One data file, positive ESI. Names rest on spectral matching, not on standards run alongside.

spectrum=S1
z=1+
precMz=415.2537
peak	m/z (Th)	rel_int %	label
1	87.0446	9	C4H7O2+
2	89.0602	100	C4H9O2+
3	90.0635	5
4	133.0860	57
5	134.0893	4
6	177.1121	13
[M+H]+ of C18H38O10. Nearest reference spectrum Nonaethylene glycol, C(COCCOCCO)OCCOCCOCCOCCOCCOCCO; the fit is partial, so an isomer is as likely. Compound class: Organic oxygen compounds / Organooxygen compounds. RT = 132 s

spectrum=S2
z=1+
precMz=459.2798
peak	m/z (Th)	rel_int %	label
1	87.0446	7	C4H7O2+
2	89.0602	100	C4H9O2+
3	90.0635	5
4	133.0860	62
5	134.0893	5
6	177.1120	15
Tentative: decaethylene glycol (C20H42O11, [M+H]+), OCCOCCOCCOCCOCCOCCOCCOCCOCCOCCO, or a close isomer. Class: Organic oxygen compounds / Organooxygen compounds. RT = 132 s

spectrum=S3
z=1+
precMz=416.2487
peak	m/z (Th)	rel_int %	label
1	89.0602	100	C4H9O2+
2	90.0634	5
3	133.0859	71
4	134.0892	5
5	177.1119	23
6	205.1068	8	C9H17O5+
7	371.2270	24	C16H35O9+ (loss of CH3NO)
8	372.2307	5
9	399.2221	9	C17H35O10+ (loss of NH3)
Likely formula C17H34O10 ([M+NH4]+, ion C17H38NO10+). RT = 137 s.
Possible structures for C17H34O10 [M+NH4]+ (probability): O=COCCOCCOCCOCCOCCOCCOCCOCCO (in silico) (20%); not listed (80%)

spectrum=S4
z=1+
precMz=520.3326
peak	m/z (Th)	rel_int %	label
1	87.0445	9	C4H7O2+
2	89.0602	100	C4H9O2+ (*CCOCCO)
3	90.0634	5
4	133.0859	68
5	134.0892	5
6	177.1120	20
7	503.3055	10	C22H47O12+ (loss of NH3)
[M+NH4]+, C22H46O12, C(COCCO)OCCOCCOCCOCCOCCOCCOCCOCCOCCO, undecaethylene glycol [level 2] Regioisomers cannot be ruled out by MS2. Class: Organic oxygen compounds > Organooxygen compounds. RT = 137 s

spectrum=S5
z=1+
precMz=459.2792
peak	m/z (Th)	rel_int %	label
1	87.0445	11	C4H7O2+
2	89.0602	100	C4H9O2+
3	90.0635	6
4	133.0859	62
5	134.0892	6
6	177.1120	15
C20H42O11, [M+H]+: decaethylene glycol or an isomer (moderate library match). O(CCOCCOCCOCCO)CCOCCOCCOCCOCCOCCO. Compound class: Organooxygen compounds. RT = 138 s

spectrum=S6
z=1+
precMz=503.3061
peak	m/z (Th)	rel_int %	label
1	87.0446	8	C4H7O2+
2	89.0602	100	C4H9O2+ (*CCOCCO)
3	90.0634	5
4	133.0859	58
5	134.0893	4
6	177.1120	13
[M+H]+ of undecaethylene glycol (C22H46O12); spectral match. OCCOCCOCCOCCOCCOCCOCCOCCOCCOCCOCCO. Belongs to Organooxygen compounds. RT = 138 s

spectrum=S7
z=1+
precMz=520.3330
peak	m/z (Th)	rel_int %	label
1	87.0446	11	C4H7O2+
2	89.0602	100	C4H9O2+ (*CCOCCO)
3	90.0635	6
4	133.0860	74
5	134.0894	6
6	177.1120	22
7	503.3060	9	C22H47O12+ (loss of NH3)
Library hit: undecaethylene glycol; C22H46O12; [M+NH4]+; OCCOCCOCCOCCOCCOCCOCCOCCOCCOCCOCCO. RT = 143 s

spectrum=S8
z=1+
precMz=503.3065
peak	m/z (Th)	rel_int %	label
1	87.0446	19	C4H7O2+
2	89.0602	100	C4H9O2+ (*CCOCCO)
3	90.0636	5
4	103.0393	5
5	131.0704	5	C6H11O3+
6	133.0860	64
7	134.0894	5
8	177.1120	17
Level 2: undecaethylene glycol | C22H46O12 | [M+H]+ | OCCOCCOCCOCCOCCOCCOCCOCCOCCOCCOCCO. (Organic oxygen compounds > Organooxygen compounds). RT = 144 s

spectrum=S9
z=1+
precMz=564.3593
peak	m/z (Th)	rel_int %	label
1	87.0446	14	C4H7O2+
2	89.0602	100	C4H9O2+ (*CCOCCO)
3	90.0635	5
4	131.0703	5	C6H11O3+
5	133.0860	71
6	134.0893	6
7	177.1120	22
8	221.1383	4	C10H21O5+ (*CCOCCOCCOCCOCCO)
9	547.3319	6	C24H51O13+ (loss of NH3)
dodecaethylene glycol, C24H50O13, [M+NH4]+, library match (level 2). SMILES C(COCCOCCOCCOCCOCCOCCOCCOCCOCCOCCO)OCCO. RT = 148 s

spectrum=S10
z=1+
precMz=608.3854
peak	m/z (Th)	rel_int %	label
1	87.0446	18	C4H7O2+
2	89.0602	100	C4H9O2+
3	90.0635	5
4	131.0704	6
5	133.0859	76
6	134.0893	5
7	175.0966	5
8	177.1120	24
9	221.1380	4	C10H21O5+
Level 3: C26H54O14 | [M+NH4]+ | HO-PEG13-OH or isomer | OCCOCCOCCOCCOCCOCCOCCOCCOCCOCCOCCOCCOCCO. RT = 153 s

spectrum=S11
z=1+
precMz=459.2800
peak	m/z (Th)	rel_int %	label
1	87.0446	23	C4H7O2+
2	89.0602	100	C4H9O2+
3	117.0912	23	C6H13O2+
4	131.0704	7	C6H11O3+
5	133.0860	66
6	161.1172	7	C8H17O3+
7	175.0963	6	C8H15O4+
8	177.1121	18
9	443.2851	6
Level 3: C20H42O11 | [M+H]+ | decaethylene glycol or isomer | O(CCOCCO)CCOCCOCCOCCOCCOCCOCCOCCO. RT = 155 s

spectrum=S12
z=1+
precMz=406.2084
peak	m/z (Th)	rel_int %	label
1	91.0546	9	C7H7+
2	95.0495	21	C6H7O+
3	105.0701	14	C8H9+
4	107.0858	32	C8H11+
5	131.0855	97	C10H11+
6	132.0888	13
7	149.0960	100	C10H13O+
8	150.0993	14
9	209.1169	15	C12H17O3+
10	269.1379	23	C14H21O5+
Likely formula C18H28O9 ([M+NH4]+, ion C18H32NO9+). RT = 212 s.
Possible structures for C18H28O9 [M+NH4]+ (probability): CC(=O)OCC(OC(C)=O)C1(C)CCC(C(C)(COC(C)=O)OC(C)=O)O1 (11%); not listed (89%)

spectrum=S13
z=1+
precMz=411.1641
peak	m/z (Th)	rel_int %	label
1	95.0496	10	C6H7O+
2	107.0858	12	C8H11+
3	131.0855	26	C10H11+
4	149.0960	28	C10H13O+
5	199.1327	24	C11H19O3+
6	231.0988	9	C12H16NaO3+
7	291.1205	33	C14H20NaO5+
8	351.1412	62	C16H24NaO7+ (loss of C2H4O2)
9	352.1442	15
10	411.1618	100	C18H28NaO9+ precursor
Likely formula C18H28O9 ([M+Na]+, ion C18H28NaO9+). RT = 212 s.
Possible structures for C18H28O9 [M+Na]+ (probability): CC(=O)OCC(OC(C)=O)C1(C)CCC(C(C)(COC(C)=O)OC(C)=O)O1 (9%); CC(=O)OCC(C)C(OC(C)=O)C1OC(OC(C)=O)CC(OC(C)=O)C1C (3%); not listed (88%)

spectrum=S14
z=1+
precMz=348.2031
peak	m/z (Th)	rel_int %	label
1	91.0547	22	C7H7+
2	93.0703	100	C7H9+
3	97.0652	25	C6H9O+
4	105.0701	9	C8H9+
5	107.0858	11	C8H11+
6	133.1011	48
7	151.1116	56	C10H15O+
8	211.1326	53	C12H19O3+
9	212.1361	9
10	271.1535	12	C14H23O5+ (loss of C2H7NO2)
Likely formula C16H26O7 ([M+NH4]+, ion C16H30NO7+). RT = 215 s

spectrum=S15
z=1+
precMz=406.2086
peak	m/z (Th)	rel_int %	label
1	79.0548	10	C6H7+
2	91.0546	4	C7H7+
3	105.0702	6	C8H9+
4	107.0858	18	C8H11+
5	131.0855	23	C10H11+
6	149.0960	100	C10H13O+
7	150.0993	14
8	167.1065	4	C10H15O2+
9	209.1169	14	C12H17O3+
10	269.1380	16	C14H21O5+
Likely formula C18H28O9 ([M+NH4]+, ion C18H32NO9+). RT = 217 s.
Possible structures for C18H28O9 [M+NH4]+ (probability): CC(=O)OCC(OC(C)=O)C1(C)CCC(C(C)(COC(C)=O)OC(C)=O)O1 (11%); not listed (89%)

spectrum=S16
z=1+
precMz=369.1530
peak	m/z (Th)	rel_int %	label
1	89.0602	4	C4H9O2+
2	107.0858	15	C8H11+
3	131.0855	5	C10H11+
4	149.0980	12
5	189.0885	8	C10H14NaO2+
6	249.1095	30	C12H18NaO4+
7	250.1129	5
8	309.1305	46	C14H22NaO6+ (loss of C2H4O2)
9	310.1339	9
10	369.1513	100	C16H26NaO8+ precursor
Likely formula C16H26O8 ([M+Na]+, ion C16H26NaO8+). RT = 219 s

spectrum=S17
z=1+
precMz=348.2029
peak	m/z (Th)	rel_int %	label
1	79.0556	22
2	91.0556	25
3	93.0703	100	C7H9+
4	107.0858	44	C8H11+
5	109.1014	29	C8H13+
6	111.0820	21
7	133.1012	85
8	151.1116	80	C10H15O+
9	211.1327	76	C12H19O3+
10	271.1539	21	C14H23O5+ (loss of C2H7NO2)
Likely formula C16H26O7 ([M+NH4]+, ion C16H30NO7+). RT = 222 s

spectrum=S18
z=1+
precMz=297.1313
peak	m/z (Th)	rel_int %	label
1	81.0712	5
2	93.0713	4
3	95.0870	4
4	105.0713	4
5	133.0648	6	C9H9O+
6	133.1011	4
7	186.2214	5
8	237.1094	29	C11H18NaO4+ (loss of C2H4O2)
9	238.1133	4
10	297.1306	100	C13H22NaO6+ precursor
Ion formula C13H22NaO6+; adduct and structure open. This ion alone may not settle the call. RT = 224 s

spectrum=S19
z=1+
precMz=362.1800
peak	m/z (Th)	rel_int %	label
1	105.0702	7	C8H9+
2	107.0859	9	C8H11+
3	111.0444	9	C6H7O2+
4	123.0805	16	C8H11O+
5	155.0701	48	C8H11O3+
6	173.0807	41	C8H13O4+
7	183.1014	14	C10H15O3+
8	217.1068	24	C10H17O5+
9	345.1540	100	C16H25O8+ (loss of NH3)
10	346.1574	23
Likely formula C16H24O8 ([M+NH4]+, ion C16H28NO8+). RT = 225 s.
Possible structures for C16H24O8 [M+NH4]+ (probability): 1,4,11,14-tetraoxacycloicosane-5,10,15,20-tetrone, O=C1CCCCC(=O)OCCOC(=O)CCCCC(=O)OCCO1 (53%); 1,6,11,16-tetraoxacycloicosane-2,5,12,15-tetrone, O=C1CCC(=O)OCCCCOC(=O)CCC(=O)OCCCCO1 (3%); not listed (44%)

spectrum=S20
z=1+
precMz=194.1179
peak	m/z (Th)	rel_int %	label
1	81.0704	16	C6H9+
2	89.0602	11
3	93.0703	14	C7H9+
4	95.0860	8	C7H11+ (loss of C4H5NO2)
5	113.9638	14
6	133.1029	9
7	135.0440	48	C8H7O2+ (loss of C3H9N)
8	135.1185	13
9	149.1324	8
10	194.1174	100	C11H16NO2+ precursor
Ion formula C11H16NO2+; adduct and structure open. RT = 226 s

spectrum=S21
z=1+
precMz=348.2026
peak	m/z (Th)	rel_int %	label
1	81.0704	29	C6H9+
2	93.0703	92	C7H9+
3	107.0858	36	C8H11+
4	109.1014	56	C8H13+
5	133.1012	74
6	151.1116	98	C10H15O+
7	155.1065	20	C9H15O2+
8	173.1171	56	C9H17O3+
9	211.1327	100	C12H19O3+
10	271.1536	25	C14H23O5+ (loss of C2H7NO2)
Likely formula C16H26O7 ([M+NH4]+, ion C16H30NO7+). RT = 227 s

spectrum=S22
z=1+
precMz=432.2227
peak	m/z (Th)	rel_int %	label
1	89.0602	20	C4H9O2+
2	91.0547	20	C7H7+
3	95.0496	45	C6H7O+
4	105.0702	16	C8H9+
5	117.0701	100	C9H9+
6	131.0855	36	C10H11+
7	133.1029	31
8	157.1011	27	C12H13+
9	175.1116	89	C12H15O+
10	235.1328	19	C14H19O3+
Likely formula C20H30O9 ([M+NH4]+, ion C20H34NO9+). RT = 228 s

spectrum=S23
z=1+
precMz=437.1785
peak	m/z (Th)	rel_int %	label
1	105.0701	11	C8H9+
2	117.0700	17	C9H9+
3	119.0871	27
4	133.1011	25
5	179.1065	25	C11H15O2+
6	199.1325	11	C11H19O3+
7	317.1361	16	C16H22NaO5+
8	377.1567	53	C18H26NaO7+ (loss of C2H4O2)
9	378.1602	13
10	437.1780	100	C20H30NaO9+ precursor
Likely formula C20H30O9 ([M+Na]+, ion C20H30NaO9+). RT = 229 s

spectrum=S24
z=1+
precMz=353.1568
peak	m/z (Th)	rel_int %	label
1	93.0703	27	C7H9+
2	95.0496	12	C6H7O+
3	109.1014	7	C8H13+
4	133.1011	9
5	151.1116	39	C10H15O+
6	211.1326	8	C12H19O3+
7	233.1146	25	C12H18NaO3+
8	293.1355	60	C14H22NaO5+ (loss of C2H4O2)
9	294.1389	12
10	353.1566	100	C16H26NaO7+ precursor
Likely formula C16H26O7 ([M+Na]+, ion C16H26NaO7+). RT = 232 s

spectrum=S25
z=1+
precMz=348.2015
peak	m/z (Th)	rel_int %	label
1	81.0704	4	C6H9+
2	93.0703	46	C7H9+
3	95.0495	14	C6H7O+
4	107.0858	12	C8H11+
5	109.1014	11	C8H13+
6	133.1011	15
7	151.1116	100	C10H15O+
8	152.1149	13
9	211.1326	36	C12H19O3+
10	212.1360	6
Likely formula C16H26O7 ([M+NH4]+, ion C16H30NO7+). RT = 233 s

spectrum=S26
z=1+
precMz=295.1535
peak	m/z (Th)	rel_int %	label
1	105.0702	17	C8H9+
2	117.0701	13	C9H9+
3	131.0856	20	C10H11+
4	133.1012	28
5	142.0777	17	C11H10+•
6	175.1116	69	C12H15O+
7	176.1149	12
8	235.1325	100	C14H19O3+ (loss of C2H4O2)
9	236.1359	20
10	295.1511	15	C16H23O5+ precursor
Likely formula C16H22O5 ([M+H]+, ion C16H23O5+). RT = 234 s

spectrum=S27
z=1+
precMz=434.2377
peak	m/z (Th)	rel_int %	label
1	91.0547	29	C7H7+
2	119.0857	100	C9H11+
3	123.0805	27	C8H11O+
4	133.1011	18
5	135.1168	19	C10H15+
6	159.1167	63	C12H15+
7	177.1273	58	C12H17O+
8	183.1014	27	C10H15O3+
9	237.1484	44	C14H21O3+
10	297.1693	37	C16H25O5+
Likely formula C20H32O9 ([M+NH4]+, ion C20H36NO9+). Likely class: Carboxylic acids and derivatives. RT = 236 s

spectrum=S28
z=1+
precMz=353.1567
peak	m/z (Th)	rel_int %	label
1	93.0703	21	C7H9+
2	95.0496	8	C6H7O+
3	109.1014	8	C8H13+
4	133.1011	9
5	151.1117	33	C10H15O+
6	233.1145	24	C12H18NaO3+
7	235.1326	8	C14H19O3+
8	293.1355	58	C14H22NaO5+ (loss of C2H4O2)
9	294.1386	11
10	353.1566	100	C16H26NaO7+ precursor
Likely formula C16H26O7 ([M+Na]+, ion C16H26NaO7+). RT = 237 s

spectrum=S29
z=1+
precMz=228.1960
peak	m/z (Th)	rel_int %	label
1	81.0704	48	C6H9+
2	83.0861	45	C6H11+
3	95.0860	100	C7H11+
4	97.1016	30	C7H13+
5	109.1014	70	C8H13+
6	133.1012	23
7	170.1538	29	C10H20NO+ (loss of C3H6O)
8	175.1480	70	C13H19+ (loss of 2 H2O + NH3)
9	193.1586	33	C13H21O+ (loss of H2O + NH3)
10	228.1964	21	C13H26NO2+ precursor
Ion formula C13H26NO2+; adduct and structure open. Likely class: Fatty Acyls. RT = 241 s

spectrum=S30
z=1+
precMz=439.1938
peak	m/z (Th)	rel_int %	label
1	101.0601	25	C5H9O2+
2	119.0857	19	C9H11+
3	177.1272	10	C12H17O+
4	199.1325	10	C11H19O3+
5	319.1514	41	C16H24NaO5+
6	320.1546	9
7	379.1722	74	C18H28NaO7+ (loss of C2H4O2)
8	380.1753	18
9	381.1897	15
10	439.1926	100	C20H32NaO9+ precursor
Likely formula C20H32O9 ([M+Na]+, ion C20H32NaO9+). Likely class: Carboxylic acids and derivatives. RT = 242 s

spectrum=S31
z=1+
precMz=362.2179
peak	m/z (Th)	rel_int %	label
1	93.0703	12	C7H9+
2	105.0702	19	C8H9+
3	107.0858	52	C8H11+
4	121.1013	12	C9H13+
5	123.0805	15	C8H11O+
6	147.1167	50	C11H15+
7	165.1273	69	C11H17O+
8	225.1483	100	C13H21O3+
9	226.1516	19
10	285.1690	12	C15H25O5+ (loss of C2H7NO2)
Likely formula C17H28O7 ([M+NH4]+, ion C17H32NO7+). Likely class: Carboxylic acids and derivatives. RT = 242 s

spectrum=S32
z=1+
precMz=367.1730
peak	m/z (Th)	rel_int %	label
1	105.0702	8	C8H9+
2	107.0858	24	C8H11+
3	147.1167	20	C11H15+
4	165.1273	17	C11H17O+
5	225.1483	11	C13H21O3+
6	247.1302	35	C13H20NaO3+
7	307.1511	100	C15H24NaO5+ (loss of C2H4O2)
8	308.1545	21
9	309.1661	9
10	367.1726	95	C17H28NaO7+ precursor
Likely formula C17H28O7 ([M+Na]+, ion C17H28NaO7+). Likely class: Carboxylic acids and derivatives. RT = 244 s

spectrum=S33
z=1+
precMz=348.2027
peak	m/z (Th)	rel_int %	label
1	81.0341	11	C5H5O+
2	81.0704	6	C6H9+
3	93.0703	6	C7H9+
4	95.0496	4	C6H7O+
5	107.0859	6	C8H11+
6	109.1014	5	C8H13+
7	133.1012	8
8	151.1117	100	C10H15O+
9	152.1151	14
10	211.1327	16	C12H19O3+
Likely formula C16H26O7 ([M+NH4]+, ion C16H30NO7+). RT = 246 s

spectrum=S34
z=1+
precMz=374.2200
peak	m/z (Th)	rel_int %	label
1	91.0547	25	C7H7+
2	93.0704	24	C7H9+
3	105.0702	26	C8H9+
4	119.0857	54	C9H11+
5	135.1168	34	C10H15+
6	159.1167	62	C12H15+
7	177.1273	82	C12H17O+
8	237.1483	68	C14H21O3+
9	297.1693	100	C16H25O5+ (loss of C2H7NO2)
10	298.1727	25
Likely formula C18H28O7 ([M+NH4]+, ion C18H32NO7+). RT = 247 s

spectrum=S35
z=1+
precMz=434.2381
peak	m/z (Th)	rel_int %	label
1	93.0703	24	C7H9+
2	95.0496	27	C6H7O+
3	105.0702	24	C8H9+
4	119.0857	100	C9H11+
5	133.1012	23
6	135.1168	30	C10H15+
7	159.1167	65	C12H15+
8	177.1272	92	C12H17O+
9	237.1483	68	C14H21O3+
10	297.1693	64	C16H25O5+
Likely formula C20H32O9 ([M+NH4]+, ion C20H36NO9+). Likely class: Carboxylic acids and derivatives. RT = 247 s

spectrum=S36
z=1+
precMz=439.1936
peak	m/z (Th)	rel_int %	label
1	95.0496	15	C6H7O+
2	119.0856	17	C9H11+
3	143.0855	13	C11H11+
4	159.1167	11	C12H15+
5	177.1270	13	C12H17O+
6	259.1302	12	C14H20NaO3+
7	319.1512	40	C16H24NaO5+
8	379.1722	68	C18H28NaO7+ (loss of C2H4O2)
9	380.1754	16
10	439.1928	100	C20H32NaO9+ precursor
Likely formula C20H32O9 ([M+Na]+, ion C20H32NaO9+). Likely class: Carboxylic acids and derivatives. RT = 248 s

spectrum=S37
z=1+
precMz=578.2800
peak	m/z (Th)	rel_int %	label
1	89.0602	36	C4H9O2+
2	95.0496	64	C6H7O+
3	117.0700	20	C9H9+
4	131.0855	19	C10H11+
5	133.0859	22
6	143.0855	83	C11H11+
7	159.1167	31	C12H15+
8	183.1167	24	C14H15+
9	201.1273	100	C14H17O+
10	261.1481	23	C16H21O3+
Likely formula C26H40O13 ([M+NH4]+, ion C26H44NO13+). RT = 248 s

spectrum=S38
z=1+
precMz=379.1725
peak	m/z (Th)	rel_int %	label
1	79.0548	13	C6H7+
2	93.0704	33	C7H9+
3	121.1014	36	C9H13+
4	159.1167	12	C12H15+
5	177.1275	10	C12H17O+
6	259.1304	13	C14H20NaO3+
7	319.1513	67	C16H24NaO5+ (loss of C2H4O2)
8	320.1546	14
9	321.1668	39	C16H26NaO5+ (loss of C2H2O2)
10	379.1724	100	C18H28NaO7+ precursor
Likely formula C18H28O7 ([M+Na]+, ion C18H28NaO7+). Likely class: Carboxylic acids and derivatives. RT = 251 s

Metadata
Sample origin: Homo sapiens
Mass spectrometer: Q Exactive
Preparation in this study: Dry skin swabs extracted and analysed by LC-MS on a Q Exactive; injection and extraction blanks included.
Clinical group: pre rupture
Material: skin swab, left hip (dry swab)
Time: 2 days since placement
Dataset: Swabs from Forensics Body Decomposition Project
Tags: Corpse, Swab, Decomposition
MassIVE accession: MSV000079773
